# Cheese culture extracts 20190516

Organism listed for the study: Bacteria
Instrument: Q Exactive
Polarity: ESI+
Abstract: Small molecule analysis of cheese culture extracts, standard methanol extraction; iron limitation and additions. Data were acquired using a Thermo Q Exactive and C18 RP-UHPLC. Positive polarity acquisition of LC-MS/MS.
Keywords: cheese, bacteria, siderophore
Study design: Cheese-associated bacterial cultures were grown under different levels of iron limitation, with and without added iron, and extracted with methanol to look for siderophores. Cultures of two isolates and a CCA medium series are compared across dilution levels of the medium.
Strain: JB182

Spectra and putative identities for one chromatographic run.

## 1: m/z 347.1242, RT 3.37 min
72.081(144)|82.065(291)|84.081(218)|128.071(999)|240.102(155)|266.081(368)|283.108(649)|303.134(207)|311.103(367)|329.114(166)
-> Ion C17H19N2O6+, likely [M+H]+ of C17H18N2O6; structure open. (p = 0.71).
Peak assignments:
m/z 329.114 C17H17N2O5+
m/z 311.103 C17H15N2O4+
m/z 303.134 C16H19N2O4+
m/z 283.108 C16H15N2O3+
m/z 266.081 C16H12NO3+
m/z 240.102 C15H14NO2+
m/z 128.071 C6H10NO2+
m/z 84.081 C5H10N+
m/z 82.065 C5H8N+
m/z 72.081 C4H10N+

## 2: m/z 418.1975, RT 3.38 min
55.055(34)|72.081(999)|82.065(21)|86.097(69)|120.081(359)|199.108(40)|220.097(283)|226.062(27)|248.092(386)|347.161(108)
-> Composition C21H28N3O6+; not identified further. (p = 0.92).
Peak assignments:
m/z 347.161 C18H23N2O5+
m/z 248.092 C13H14NO4+
m/z 220.097 C12H14NO3+
m/z 199.108 C9H15N2O3+
m/z 120.081 C8H10N+
m/z 86.097 C5H12N+
m/z 72.081 C4H10N+

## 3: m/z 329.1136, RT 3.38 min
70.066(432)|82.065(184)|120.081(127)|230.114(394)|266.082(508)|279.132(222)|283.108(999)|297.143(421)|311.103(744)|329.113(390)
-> Tentative composition C17H17N2O5+. (p = 0.80).
Peak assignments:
m/z 329.113 C17H17N2O5+ (precursor)
m/z 311.103 C17H15N2O4+
m/z 283.108 C16H15N2O3+
m/z 266.082 C16H12NO3+
m/z 120.081 C8H10N+
m/z 82.065 C5H8N+
m/z 70.066 C4H8N+

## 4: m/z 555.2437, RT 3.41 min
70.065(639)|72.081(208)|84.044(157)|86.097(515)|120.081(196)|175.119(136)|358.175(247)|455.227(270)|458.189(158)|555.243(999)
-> Ion C26H36N4NaO8+, likely [M+Na]+ of C26H36N4O8; structure open. Class: Polypeptides. Another ion of the same compound would help confirm this. (p = 0.90).
Peak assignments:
m/z 555.243 C26H36N4NaO8+ (precursor)
m/z 458.189 C21H29N3NaO7+
m/z 455.227 C22H32N4NaO5+
m/z 358.175 C17H25N3NaO4+
m/z 175.119 C6H15N4O2+
m/z 120.081 C8H10N+
m/z 86.097 C5H12N+
m/z 84.044 C4H6NO+
m/z 72.081 C4H10N+
m/z 70.065 C4H8N+

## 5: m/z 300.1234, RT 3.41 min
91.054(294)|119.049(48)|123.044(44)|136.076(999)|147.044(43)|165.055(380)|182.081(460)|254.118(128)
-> Ion C17H18NO4+, likely [M+H]+ of C17H17NO4; structure open. Class: Carboxylic acids and derivatives. (p = 0.99).
Peak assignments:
m/z 254.118 C16H16NO2+
m/z 182.081 C9H12NO3+
m/z 165.055 C9H9O3+
m/z 147.044 C9H7O2+
m/z 136.076 C8H10NO+
m/z 123.044 C7H7O2+
m/z 119.049 C8H7O+
m/z 91.054 C7H7+
Candidates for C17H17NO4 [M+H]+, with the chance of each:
3-(4-hydroxyphenyl)-2-[(2-phenylacetyl)amino]propanoic acid, O=C(Cc1ccccc1)NC(Cc1ccc(O)cc1)C(=O)O, p=0.30
something else, p=0.70

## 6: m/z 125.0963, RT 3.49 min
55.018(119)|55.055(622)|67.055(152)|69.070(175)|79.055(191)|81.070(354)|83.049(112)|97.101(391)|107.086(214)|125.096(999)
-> Composition C8H13O+; not identified further. (p = 1.00).
Peak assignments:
m/z 125.096 C8H13O+ (precursor)
m/z 107.086 C8H11+
m/z 97.101 C7H13+
m/z 83.049 C5H7O+
m/z 81.070 C6H9+
m/z 79.055 C6H7+
m/z 69.070 C5H9+
m/z 67.055 C5H7+
m/z 55.055 C4H7+
m/z 55.018 C3H3O+

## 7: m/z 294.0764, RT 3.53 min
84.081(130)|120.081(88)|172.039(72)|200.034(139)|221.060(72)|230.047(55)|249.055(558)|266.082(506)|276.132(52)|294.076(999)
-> Tentative composition C17H12NO4+. (p = 0.53).
Peak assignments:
m/z 294.076 C17H12NO4+ (precursor)
m/z 266.082 C16H12NO3+
m/z 249.055 C16H9O3+
m/z 221.060 C15H9O2+
m/z 200.034 C11H6NO3+
m/z 172.039 C10H6NO2+
Candidates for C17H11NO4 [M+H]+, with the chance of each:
O=C1NC(c2ccc(O)cc2)c2c1oc1ccccc1c2=O, p=0.15
O=C1NC(c2cccc(O)c2)c2c1oc1ccccc1c2=O, p=0.05
something else, p=0.80

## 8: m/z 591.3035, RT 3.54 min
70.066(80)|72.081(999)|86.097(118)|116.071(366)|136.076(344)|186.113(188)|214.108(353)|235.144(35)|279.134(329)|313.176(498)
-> Composition C29H43N4O9+; not identified further. Class: Carboxylic acids and derivatives. (p = 0.99).
Peak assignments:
m/z 313.176 C15H25N2O5+
m/z 279.134 C14H19N2O4+
m/z 214.108 C10H16NO4+
m/z 186.113 C9H16NO3+
m/z 136.076 C8H10NO+
m/z 116.071 C5H10NO2+
m/z 86.097 C5H12N+
m/z 72.081 C4H10N+
m/z 70.066 C4H8N+

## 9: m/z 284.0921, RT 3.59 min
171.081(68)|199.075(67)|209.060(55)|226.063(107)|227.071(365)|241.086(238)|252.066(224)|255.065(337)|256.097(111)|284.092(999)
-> Composition C16H14NO4+; not identified further. (p = 0.99).
Peak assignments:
m/z 284.092 C16H14NO4+ (precursor)
m/z 256.097 C15H14NO3+
m/z 255.065 C15H11O4+
m/z 252.066 C15H10NO3+
m/z 241.086 C15H13O3+
m/z 227.071 C14H11O3+
m/z 226.063 C14H10O3+•
m/z 209.060 C14H9O2+
m/z 199.075 C13H11O2+
m/z 171.081 C12H11O+

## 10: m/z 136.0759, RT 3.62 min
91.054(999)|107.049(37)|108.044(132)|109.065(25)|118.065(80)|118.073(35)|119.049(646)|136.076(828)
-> Composition C8H10NO+; not identified further. Possibly formed in the source. (p = 1.00).
Peak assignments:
m/z 136.076 C8H10NO+ (precursor)
m/z 119.049 C8H7O+
m/z 118.065 C8H8N+
m/z 108.044 C6H6NO+
m/z 91.054 C7H7+

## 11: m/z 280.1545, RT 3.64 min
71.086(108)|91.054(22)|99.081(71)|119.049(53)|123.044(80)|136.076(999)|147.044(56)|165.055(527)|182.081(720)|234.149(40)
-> [M+H]+ of C15H21NO4; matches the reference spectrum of CCCCCC(=O)NC(Cc1ccc(O)cc1)C(=O)O. Isomers are not excluded.
Peak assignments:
m/z 234.149 C14H20NO2+
m/z 182.081 C9H12NO3+
m/z 165.055 C9H9O3+
m/z 147.044 C9H7O2+
m/z 136.076 C8H10NO+ tyrosine immonium
m/z 123.044 C7H7O2+
m/z 119.049 C8H7O+
m/z 99.081 C6H11O+
m/z 91.054 C7H7+ benzyl/tropylium
m/z 71.086 C5H11+

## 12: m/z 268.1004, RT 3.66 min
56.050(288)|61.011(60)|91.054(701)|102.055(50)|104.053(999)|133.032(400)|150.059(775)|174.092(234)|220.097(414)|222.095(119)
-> Level 2: C13H17NO3S | [M+H]+ | CSCCC(NC(=O)Cc1ccccc1)C(=O)O.
Peak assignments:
m/z 222.095 C12H16NOS+
m/z 220.097 C12H14NO3+
m/z 174.092 C11H12NO+
m/z 150.059 C5H12NO2S+
m/z 133.032 C5H9O2S+
m/z 104.053 C4H10NS+
m/z 102.055 C4H8NO2+
m/z 91.054 C7H7+ benzyl/tropylium
m/z 61.011 C2H5S+
m/z 56.050 C3H6N+

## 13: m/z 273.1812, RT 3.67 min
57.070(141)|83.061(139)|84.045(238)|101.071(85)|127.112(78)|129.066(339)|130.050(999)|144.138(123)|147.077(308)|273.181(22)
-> C13H24N2O4, [M+H]+, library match (level 2). SMILES CCCCCCCC(=O)NC(CCC(N)=O)C(=O)O.
Peak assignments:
m/z 273.181 C13H25N2O4+ (precursor)
m/z 147.077 C5H11N2O3+
m/z 144.138 C8H18NO+
m/z 130.050 C5H8NO3+
m/z 129.066 C5H9N2O2+
m/z 127.112 C8H15O+
m/z 101.071 C4H9N2O+
m/z 84.045 C4H6NO+
m/z 83.061 C4H7N2+
m/z 57.070 C4H9+

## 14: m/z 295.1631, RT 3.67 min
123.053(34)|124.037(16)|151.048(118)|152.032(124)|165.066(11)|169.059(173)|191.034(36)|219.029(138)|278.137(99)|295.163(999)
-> Ion C13H24N2NaO4+, likely [M+Na]+ of C13H24N2O4; structure open. (p = 0.99).
Peak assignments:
m/z 295.163 C13H24N2NaO4+ (precursor)
m/z 278.137 C13H21NNaO4+
m/z 169.059 C5H10N2NaO3+
m/z 152.032 C5H7NNaO3+
m/z 151.048 C5H8N2NaO2+
m/z 124.037 C4H7NNaO2+
m/z 123.053 C4H8N2NaO+
Candidates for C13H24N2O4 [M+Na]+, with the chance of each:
N-octanoylglutamine, CCCCCCCC(=O)NC(CCC(N)=O)C(=O)O, p=0.21
something else, p=0.79

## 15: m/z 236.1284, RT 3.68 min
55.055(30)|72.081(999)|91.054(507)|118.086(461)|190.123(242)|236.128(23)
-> C13H17NO3, [M+H]+, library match (level 2). SMILES CC(C)C(NC(=O)Cc1ccccc1)C(=O)O A positional isomer or stereoisomer could give the same spectrum.
Peak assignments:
m/z 236.128 C13H18NO3+ (precursor)
m/z 190.123 C12H16NO+
m/z 118.086 C5H12NO2+
m/z 91.054 C7H7+ benzyl/tropylium
m/z 72.081 C4H10N+ valine immonium
m/z 55.055 C4H7+

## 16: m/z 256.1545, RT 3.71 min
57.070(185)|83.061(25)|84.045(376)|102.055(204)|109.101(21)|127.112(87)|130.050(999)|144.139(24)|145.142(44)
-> Composition C13H22NO4+; not identified further. Class: Carboxylic acids and derivatives. (p = 1.00).
Peak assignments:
m/z 130.050 C5H8NO3+
m/z 127.112 C8H15O+
m/z 102.055 C4H8NO2+
m/z 84.045 C4H6NO+
m/z 57.070 C4H9+

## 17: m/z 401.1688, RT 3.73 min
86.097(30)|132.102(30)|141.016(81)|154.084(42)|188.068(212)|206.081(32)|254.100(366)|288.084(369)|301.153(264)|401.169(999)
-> Ion C19H26N2NaO6+, likely [M+Na]+ of C19H26N2O6; structure open. Class: Carboxylic acids and derivatives. (p = 0.99).
Peak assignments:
m/z 401.169 C19H26N2NaO6+ (precursor)
m/z 301.153 C15H22N2NaO3+
m/z 288.084 C13H15NNaO5+
m/z 254.100 C10H17NNaO5+
m/z 206.081 C11H12NO3+
m/z 188.068 C9H11NNaO2+
m/z 154.084 C6H13NNaO2+
m/z 141.016 C4H6NaO4+
m/z 132.102 C6H14NO2+
m/z 86.097 C5H12N+
Candidates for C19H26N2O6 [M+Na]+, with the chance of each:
CC(C)CC(NC(=O)CCC(=O)O)C(=O)NC(Cc1ccccc1)C(=O)O (in silico), p=0.14
CCC(C)C(NC(=O)CCC(=O)O)C(=O)NC(Cc1ccccc1)C(=O)O (in silico), p=0.03
something else, p=0.83

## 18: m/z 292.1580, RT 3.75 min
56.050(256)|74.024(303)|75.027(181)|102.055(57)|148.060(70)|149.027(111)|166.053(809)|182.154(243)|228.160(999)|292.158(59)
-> Ion C13H26NO4S+, likely [M+H]+ of C13H25NO4S; structure open. Class: Carboxylic acids and derivatives. (p = 0.99).
Peak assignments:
m/z 292.158 C13H26NO4S+ (precursor)
m/z 228.160 C12H22NO3+
m/z 182.154 C11H20NO+
m/z 166.053 C5H12NO3S+
m/z 149.027 C5H9O3S+
m/z 148.060 C5H10NO4+
m/z 102.055 C4H8NO2+
m/z 75.027 C3H7S+
m/z 74.024 C2H4NO2+
m/z 56.050 C3H6N+
Candidates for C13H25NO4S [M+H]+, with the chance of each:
CCCCCCCC(=O)NC(CCS(C)=O)C(=O)O (in silico), p=0.22
something else, p=0.78

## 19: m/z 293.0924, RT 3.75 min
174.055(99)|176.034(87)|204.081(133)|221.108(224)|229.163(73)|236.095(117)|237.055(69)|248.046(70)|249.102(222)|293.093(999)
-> Ion C17H13N2O3+, likely [M+H]+ of C17H12N2O3; structure open. (p = 0.79).
Peak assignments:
m/z 293.093 C17H13N2O3+ (precursor)
m/z 249.102 C16H13N2O+
m/z 237.055 C15H9O3+
m/z 236.095 C15H12N2O+•
m/z 221.108 C15H13N2+
m/z 204.081 C15H10N+
m/z 176.034 C9H6NO3+
m/z 174.055 C10H8NO2+

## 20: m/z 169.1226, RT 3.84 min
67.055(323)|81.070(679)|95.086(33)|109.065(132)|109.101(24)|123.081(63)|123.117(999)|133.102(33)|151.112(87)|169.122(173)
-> Composition C10H17O2+; not identified further. (p = 1.00).
Peak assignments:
m/z 169.122 C10H17O2+ (precursor)
m/z 151.112 C10H15O+
m/z 123.117 C9H15+
m/z 123.081 C8H11O+
m/z 109.065 C7H9O+
m/z 81.070 C6H9+
m/z 67.055 C5H7+
